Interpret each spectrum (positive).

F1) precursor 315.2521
55.0544[14] <C4H7+>
67.0541[18] <C5H7+>
69.0698[36] <C5H9+>
79.0540[12] <C6H7+>
81.0699[30] <C6H9+>
83.0489[9] <C5H7O+>
84.0806[11]
93.0699[25] <C7H9+>
95.0854[13] <C7H11+>
97.1011[17] <C7H13+>
121.1011[56] <C9H13+>
130.0650[24]
139.1118[72] <C9H15O+>
149.0960[13] <C10H13O+>
157.1219[8] <C9H17O2+>
185.1180[8] <C10H17O3+>
203.1272[100] <C10H19O4+>
259.1898[57] <C14H27O4+ (loss of C4H8)>
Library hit: Dibutyl sebacate; C18H34O4; [M+H]+; CCCCOC(=O)CCCCCCCCC(=O)OCCCC. A positional isomer or stereoisomer could give the same spectrum. Eluted at 1.7 min.

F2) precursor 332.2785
55.0544[7] <C4H7+>
69.0700[15] <C5H9+>
79.0540[7] <C6H7+>
81.0698[9] <C6H9+>
85.0284[7] <C4H5O2+>
86.0962[18]
93.0699[18] <C7H9+>
95.0853[7] <C7H11+>
103.0541[9] <C8H7+>
120.0807[100]
121.0842[45]
121.1012[28] <C9H13+>
139.1117[28] <C9H15O+>
157.1335[9]
166.0861[45]
167.0897[34]
203.1276[51] <C10H19O4+>
259.1900[46] <C14H27O4+ (loss of C4H11N)>
Ion formula C18H38NO4+; adduct and structure open. Likely class: Fatty Acyls. Eluted at 1.7 min.

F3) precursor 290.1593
55.0544[10] <C4H7+>
57.0337[2] <C3H5O+>
60.0809[17] <C3H10N+>
83.0490[12] <C5H7O+>
85.0283[100] <C4H5O2+>
86.0962[2]
101.0596[14] <C5H9O2+>
111.0440[33] <C6H7O2+>
129.0543[14] <C6H9O3+>
144.1017[5] <C7H14NO2+>
147.0651[6]
213.0755[11] <C10H13O5+ (loss of C3H11NO)>
231.0858[7] <C10H15O6+ (loss of C3H9N)>
290.1595[82] <C13H24NO6+ precursor>
[M+H]+ of CAR 6:1;O2, C13H23NO6; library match, given at the level the spectrum supports. Only the carbons, unsaturation and extra oxygens of the chain are known. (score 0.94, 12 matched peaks). Eluted at 1.7 min.

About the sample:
Organism: Mus musculus
Acquired on: Q Exactive
Genotype: Baat knockout
Material: duodenum
Extract: 70% methanol
Project: BAAT knockout mouse metabolome
Tags: Mouse, bile acid, BAAT
